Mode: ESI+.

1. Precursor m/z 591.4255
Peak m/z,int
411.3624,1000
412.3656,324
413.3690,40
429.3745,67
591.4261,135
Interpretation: Likely formula C35H58O7 ([M+H]+, ion C35H59O7+). Estimated probability 0.95. RT = 429 s.
Possible structures for C35H58O7 [M+H]+ (probability): CCC(CCC(C)C1CCC2C3C(=O)C=C4CC(OC5OC(CO)C(O)C(O)C5O)CCC4(C)C3CCC12C)C(C)C 47%; other 53%
Peak assignments: 591.4261: C35H59O7+ precursor; 411.3624: C29H47O+

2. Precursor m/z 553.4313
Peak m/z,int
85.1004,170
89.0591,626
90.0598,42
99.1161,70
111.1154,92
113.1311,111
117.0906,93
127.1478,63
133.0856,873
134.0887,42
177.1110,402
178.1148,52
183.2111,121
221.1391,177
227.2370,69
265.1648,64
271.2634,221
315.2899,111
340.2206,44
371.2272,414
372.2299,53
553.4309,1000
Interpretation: Likely formula C29H60O9 ([M+H]+, ion C29H61O9+). Class: Organooxygen compounds. Estimated probability 0.97. RT = 398 s.
Possible structures for C29H60O9 [M+H]+ (probability): CCCCCCCCCCCCCOCCOCCOCCOCCOCCOCCOCCOCCO 36%; CC(C)CCCCCCCCCCOCCOCCOCCOCCOCCOCCOCCOCCO 5%; other 59%
Peak assignments: 553.4309: C29H61O9+ precursor; 371.2272: C16H35O9+; 271.2634: C17H35O2+; 265.1648: C12H25O6+; 227.2370: C15H31O+; 183.2111: C13H27+; 177.1110: C8H17O4+; 133.0856: C6H13O3+; 127.1478: C9H19+; 117.0906: C6H13O2+; 99.1161: C7H15+; 89.0591: C4H9O2+; 85.1004: C6H13+

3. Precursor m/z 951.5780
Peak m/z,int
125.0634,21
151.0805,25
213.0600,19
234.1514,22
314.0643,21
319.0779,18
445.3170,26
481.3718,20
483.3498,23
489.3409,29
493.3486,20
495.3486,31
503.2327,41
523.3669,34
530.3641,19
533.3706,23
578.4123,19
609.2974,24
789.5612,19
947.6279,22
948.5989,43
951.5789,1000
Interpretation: No annotation. RT = 464 s

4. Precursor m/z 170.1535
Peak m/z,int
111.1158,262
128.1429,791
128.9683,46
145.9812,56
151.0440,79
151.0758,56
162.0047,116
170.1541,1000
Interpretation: Likely formula C10H19NO ([M+H]+, ion C10H20NO+). Estimated probability 0.92. RT = 664 s.
Peak assignments: 170.1541: C10H20NO+ precursor; 128.1429: C8H18N+ loss of C2H2O; 111.1158: C8H15+ loss of C2H5NO

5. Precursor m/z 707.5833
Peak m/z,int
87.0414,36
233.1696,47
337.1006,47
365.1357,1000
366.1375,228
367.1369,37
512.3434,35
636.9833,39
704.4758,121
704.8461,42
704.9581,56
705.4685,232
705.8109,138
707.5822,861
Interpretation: No confident match or formula. RT = 652 s

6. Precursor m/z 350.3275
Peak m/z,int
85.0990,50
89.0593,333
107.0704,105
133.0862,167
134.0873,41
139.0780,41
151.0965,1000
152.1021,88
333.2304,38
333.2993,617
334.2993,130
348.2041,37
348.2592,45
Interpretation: Likely formula C19H40O4 ([M+NH4]+, ion C19H44NO4+). Class: Organooxygen compounds. Estimated probability 0.96. RT = 410 s.
Possible structures for C19H40O4 [M+NH4]+ (probability): 2-[2-(2-tridecoxyethoxy)ethoxy]ethanol, CCCCCCCCCCCCCOCCOCCOCCO 50%; other 50%
Peak assignments: 333.2993: C19H41O4+ loss of NH3; 151.0965: C6H15O4+; 107.0704: C4H11O3+

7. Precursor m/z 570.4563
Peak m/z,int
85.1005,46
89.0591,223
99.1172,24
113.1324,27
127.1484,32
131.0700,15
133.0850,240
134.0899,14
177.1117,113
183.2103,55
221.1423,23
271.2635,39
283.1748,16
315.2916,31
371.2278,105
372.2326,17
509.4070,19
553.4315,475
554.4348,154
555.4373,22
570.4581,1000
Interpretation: Likely formula C29H60O9 ([M+NH4]+, ion C29H64NO9+). Class: Organooxygen compounds. Estimated probability 0.96. RT = 406 s.
Possible structures for C29H60O9 [M+NH4]+ (probability): CCCCCCCCCCCCCOCCOCCOCCOCCOCCOCCOCCOCCO 33%; CC(C)CCCCCCCCCCOCCOCCOCCOCCOCCOCCOCCOCCO 7%; other 60%
Peak assignments: 570.4581: C29H64NO9+ precursor; 553.4315: C29H61O9+ loss of NH3; 371.2278: C16H35O9+; 271.2635: C17H35O2+; 183.2103: C13H27+; 177.1117: C8H17O4+; 133.0850: C6H13O3+; 127.1484: C9H19+; 113.1324: C8H17+; 99.1172: C7H15+; 89.0591: C4H9O2+; 85.1005: C6H13+

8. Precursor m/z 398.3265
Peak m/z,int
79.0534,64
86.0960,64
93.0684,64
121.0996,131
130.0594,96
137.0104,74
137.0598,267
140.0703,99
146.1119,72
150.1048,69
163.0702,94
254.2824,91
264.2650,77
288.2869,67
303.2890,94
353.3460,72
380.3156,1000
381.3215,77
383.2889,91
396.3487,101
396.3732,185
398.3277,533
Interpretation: Ion formula C23H44NO4+; adduct and structure open. Estimated probability 0.90. RT = 450 s.
Peak assignments: 398.3277: C23H44NO4+ precursor; 380.3156: C23H42NO3+ loss of H2O; 303.2890: C18H39O3+ loss of C5H5NO; 140.0703: C7H10NO2+; 137.0598: C8H9O2+; 86.0960: C5H12N+; 79.0534: C6H7+

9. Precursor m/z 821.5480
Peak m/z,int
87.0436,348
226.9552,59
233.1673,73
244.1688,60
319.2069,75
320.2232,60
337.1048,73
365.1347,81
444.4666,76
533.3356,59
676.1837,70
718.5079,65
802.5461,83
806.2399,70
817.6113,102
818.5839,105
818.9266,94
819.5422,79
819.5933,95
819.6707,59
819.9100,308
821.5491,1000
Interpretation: Unassigned. RT = 636 s

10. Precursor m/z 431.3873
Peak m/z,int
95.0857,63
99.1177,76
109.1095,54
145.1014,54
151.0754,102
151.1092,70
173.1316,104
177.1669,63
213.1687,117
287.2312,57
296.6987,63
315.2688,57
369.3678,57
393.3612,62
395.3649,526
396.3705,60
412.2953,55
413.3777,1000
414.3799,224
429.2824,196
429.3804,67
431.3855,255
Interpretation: Ion formula C29H51O2+; adduct and structure open. Estimated probability 0.98. RT = 469 s.
Peak assignments: 413.3777: C29H49O+ loss of H2O; 395.3649: C29H47+ loss of 2 H2O; 173.1316: C13H17+; 151.0754: C9H11O2+; 145.1014: C11H13+; 95.0857: C7H11+

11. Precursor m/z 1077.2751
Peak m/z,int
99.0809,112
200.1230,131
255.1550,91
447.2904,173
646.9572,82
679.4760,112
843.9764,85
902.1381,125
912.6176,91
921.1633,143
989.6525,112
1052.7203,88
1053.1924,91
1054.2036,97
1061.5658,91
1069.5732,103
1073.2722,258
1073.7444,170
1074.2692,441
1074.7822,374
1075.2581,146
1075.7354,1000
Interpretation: No annotation. RT = 650 s

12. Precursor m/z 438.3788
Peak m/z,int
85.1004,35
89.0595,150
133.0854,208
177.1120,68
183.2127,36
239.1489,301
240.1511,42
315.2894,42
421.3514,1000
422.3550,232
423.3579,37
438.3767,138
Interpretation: Likely formula C23H48O6 ([M+NH4]+, ion C23H52NO6+). Class: Organooxygen compounds. Estimated probability 0.97. RT = 408 s.
Possible structures for C23H48O6 [M+NH4]+ (probability): 2-[2-[2-[2-(2-tridecoxyethoxy)ethoxy]ethoxy]ethoxy]ethanol, CCCCCCCCCCCCCOCCOCCOCCOCCOCCO 37%; CCCCCCCCCCC(C)COCCOCCOCCOCCOCCO (in silico) 3%; other 60%
Peak assignments: 438.3767: C23H52NO6+ precursor; 421.3514: C23H49O6+ loss of NH3; 239.1489: C10H23O6+

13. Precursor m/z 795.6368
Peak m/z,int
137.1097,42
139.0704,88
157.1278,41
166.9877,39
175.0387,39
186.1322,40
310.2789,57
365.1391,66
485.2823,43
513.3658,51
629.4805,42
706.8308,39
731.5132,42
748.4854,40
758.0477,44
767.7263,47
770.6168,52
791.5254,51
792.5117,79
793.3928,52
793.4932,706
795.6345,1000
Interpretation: Unknown. RT = 639 s

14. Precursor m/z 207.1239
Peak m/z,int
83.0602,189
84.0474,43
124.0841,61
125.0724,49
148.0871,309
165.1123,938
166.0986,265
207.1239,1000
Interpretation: Ion formula C10H15N4O+; adduct and structure open. Estimated probability 0.95. RT = 521 s.
Peak assignments: 207.1239: C10H15N4O+ precursor; 165.1123: C8H13N4+ loss of C2H2O; 148.0871: C8H10N3+ loss of C2H5NO; 83.0602: C4H7N2+

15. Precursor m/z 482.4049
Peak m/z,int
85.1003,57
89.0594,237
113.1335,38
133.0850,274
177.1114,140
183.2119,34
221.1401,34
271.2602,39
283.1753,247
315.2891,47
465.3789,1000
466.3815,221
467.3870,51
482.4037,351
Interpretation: Likely formula C25H52O7 ([M+NH4]+, ion C25H56NO7+). Class: Organooxygen compounds. Estimated probability 0.90. RT = 400 s.
Possible structures for C25H52O7 [M+NH4]+ (probability): CCCCCCCCCCCCCOCCOCCOCCOCCOCCOCCO 33%; CC(C)CCCCCCCCCCOCCOCCOCCOCCOCCOCCO 15%; other 52%
Peak assignments: 482.4037: C25H56NO7+ precursor; 465.3789: C25H53O7+ loss of NH3; 283.1753: C12H27O7+; 85.1003: C6H13+

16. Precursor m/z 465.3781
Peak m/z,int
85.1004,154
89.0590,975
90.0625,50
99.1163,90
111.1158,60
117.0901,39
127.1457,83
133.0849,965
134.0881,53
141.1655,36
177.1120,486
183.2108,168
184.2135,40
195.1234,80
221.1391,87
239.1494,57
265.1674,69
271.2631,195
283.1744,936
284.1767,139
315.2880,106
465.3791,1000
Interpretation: Likely formula C25H52O7 ([M+H]+, ion C25H53O7+). Estimated probability 0.99. RT = 408 s.
Possible structures for C25H52O7 [M+H]+ (probability): CCCCCCCCCCCCCOCCOCCOCCOCCOCCOCCO 34%; CC(C)CCCCCCCCCCOCCOCCOCCOCCOCCOCCO 13%; other 53%
Peak assignments: 465.3791: C25H53O7+ precursor; 315.2880: C19H39O3+; 283.1744: C12H27O7+; 271.2631: C17H35O2+; 183.2108: C13H27+; 111.1158: C8H15+; 99.1163: C7H15+; 85.1004: C6H13+

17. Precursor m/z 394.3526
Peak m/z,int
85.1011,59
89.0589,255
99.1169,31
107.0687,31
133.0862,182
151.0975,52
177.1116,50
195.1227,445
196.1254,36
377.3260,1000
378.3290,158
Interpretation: Likely formula C21H44O5 ([M+NH4]+, ion C21H48NO5+). Class: Organooxygen compounds. Estimated probability 0.92. RT = 409 s.
Possible structures for C21H44O5 [M+NH4]+ (probability): 2-[2-[2-(2-tridecoxyethoxy)ethoxy]ethoxy]ethanol, CCCCCCCCCCCCCOCCOCCOCCOCCO 26%; 2-[2-[2-[2-(11-methyldodecoxy)ethoxy]ethoxy]ethoxy]ethanol, CC(C)CCCCCCCCCCOCCOCCOCCOCCO 3%; other 71%
Peak assignments: 377.3260: C21H45O5+ loss of NH3; 195.1227: C8H19O5+; 85.1011: C6H13+

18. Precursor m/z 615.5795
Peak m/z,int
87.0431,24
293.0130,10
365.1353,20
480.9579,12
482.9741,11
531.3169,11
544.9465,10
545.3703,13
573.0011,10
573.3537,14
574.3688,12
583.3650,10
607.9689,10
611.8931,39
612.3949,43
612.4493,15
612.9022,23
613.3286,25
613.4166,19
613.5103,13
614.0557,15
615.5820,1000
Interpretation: Unassigned. RT = 649 s

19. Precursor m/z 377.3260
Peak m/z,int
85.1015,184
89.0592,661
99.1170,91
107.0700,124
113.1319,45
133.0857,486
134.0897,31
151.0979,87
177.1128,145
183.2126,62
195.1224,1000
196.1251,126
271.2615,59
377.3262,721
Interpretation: Ion formula C21H45O5+; adduct and structure open. Class: Organooxygen compounds. Estimated probability 1.00. May be an in-source fragment of scan 17. RT = 408 s.
Peak assignments: 377.3262: C21H45O5+ precursor; 271.2615: C17H35O2+; 195.1224: C8H19O5+; 113.1319: C8H17+; 107.0700: C4H11O3+; 99.1170: C7H15+; 85.1015: C6H13+

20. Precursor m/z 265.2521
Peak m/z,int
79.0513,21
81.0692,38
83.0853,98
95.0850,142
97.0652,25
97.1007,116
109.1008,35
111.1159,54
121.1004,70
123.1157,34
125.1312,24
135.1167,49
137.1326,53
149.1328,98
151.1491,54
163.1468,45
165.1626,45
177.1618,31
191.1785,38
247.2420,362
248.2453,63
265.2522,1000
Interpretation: Ion formula C18H33O+; adduct and structure open. Estimated probability 1.00. RT = 382 s.
Peak assignments: 265.2522: C18H33O+ precursor; 247.2420: C18H31+ loss of H2O; 191.1785: C14H23+ loss of C4H10O; 165.1626: C12H21+; 163.1468: C12H19+; 149.1328: C11H17+; 137.1326: C10H17+; 135.1167: C10H15+; 125.1312: C9H17+; 123.1157: C9H15+; 121.1004: C9H13+; 111.1159: C8H15+; 109.1008: C8H13+; 97.1007: C7H13+; 97.0652: C6H9O+; 95.0850: C7H11+; 83.0853: C6H11+; 81.0692: C6H9+

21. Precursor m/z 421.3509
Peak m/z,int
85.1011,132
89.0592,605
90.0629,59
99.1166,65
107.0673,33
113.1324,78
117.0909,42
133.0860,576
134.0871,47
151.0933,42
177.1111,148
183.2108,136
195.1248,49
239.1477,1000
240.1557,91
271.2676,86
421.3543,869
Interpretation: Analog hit: Laureth-5 | CCCCCCCCCCCCOCCOCCOCCOCCOCCO | [M+H]+ | delta +14.0157 | +CH2. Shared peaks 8, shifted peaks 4. Likely C23H48O6, observed as [M+H]+. Suggests one more CH2 (methylated form or homolog). The link is tentative. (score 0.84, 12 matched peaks). RT = 409 s.
Peak assignments: 421.3543: C23H49O6+ precursor; 239.1477: C10H23O6+; 183.2108: C13H27+; 117.0909: C6H13O2+; 113.1324: C8H17+; 99.1166: C7H15+; 85.1011: C6H13+

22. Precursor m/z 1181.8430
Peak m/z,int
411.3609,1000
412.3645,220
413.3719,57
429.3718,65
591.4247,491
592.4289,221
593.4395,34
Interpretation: Ion formula C70H117O14+; adduct and structure open. Class: Steroids and steroid derivatives. Estimated probability 0.92. RT = 429 s.
Possible structures for C35H58O7 [2M+H]+ (probability): CCC(CCC(C)C1CCC2C3C(=O)C=C4CC(OC5OC(CO)C(O)C(O)C5O)CCC4(C)C3CCC12C)C(C)C 30%; other 70%
Peak assignments: 429.3718: C29H49O2+; 411.3609: C29H47O+

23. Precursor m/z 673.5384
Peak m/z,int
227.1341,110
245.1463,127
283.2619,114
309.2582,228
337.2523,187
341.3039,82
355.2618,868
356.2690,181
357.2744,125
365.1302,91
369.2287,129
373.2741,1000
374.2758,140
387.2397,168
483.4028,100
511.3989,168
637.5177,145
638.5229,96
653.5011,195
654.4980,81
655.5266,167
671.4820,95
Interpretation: Likely formula C42H72O6 ([M+H]+, ion C42H73O6+). Class: Steroids and steroid derivatives. Estimated probability 0.95. RT = 518 s.
Peak assignments: 655.5266: C42H71O5+ loss of H2O; 637.5177: C42H69O4+ loss of 2 H2O; 511.3989: C30H55O6+; 483.4028: C29H55O5+; 373.2741: C24H37O3+; 356.2690: C24H36O2+•; 355.2618: C24H35O2+; 341.3039: C21H41O3+; 337.2523: C24H33O+; 283.2619: C18H35O2+

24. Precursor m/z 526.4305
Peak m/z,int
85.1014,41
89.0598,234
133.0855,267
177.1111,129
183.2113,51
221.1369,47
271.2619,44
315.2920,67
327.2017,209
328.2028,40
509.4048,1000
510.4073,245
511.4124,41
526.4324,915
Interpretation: Likely formula C27H56O8 ([M+NH4]+, ion C27H60NO8+). Estimated probability 0.92. RT = 406 s.
Possible structures for C27H56O8 [M+NH4]+ (probability): CCCCCCCCCCCCCOCCOCCOCCOCCOCCOCCOCCO 23%; CC(C)CCCCCCCCCCOCCOCCOCCOCCOCCOCCOCCO 16%; other 61%
Peak assignments: 526.4324: C27H60NO8+ precursor; 509.4048: C27H57O8+ loss of NH3; 327.2017: C14H31O8+; 271.2619: C17H35O2+; 85.1014: C6H13+

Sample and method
Sample origin: Homo sapiens
MS platform: maXis
Preparation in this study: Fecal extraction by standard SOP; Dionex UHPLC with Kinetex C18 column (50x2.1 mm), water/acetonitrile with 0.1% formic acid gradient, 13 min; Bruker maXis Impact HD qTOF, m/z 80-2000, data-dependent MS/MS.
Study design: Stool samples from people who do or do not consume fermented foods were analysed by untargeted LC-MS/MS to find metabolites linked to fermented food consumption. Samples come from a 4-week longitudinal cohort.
Material: feces
Title: Danone fermentation study
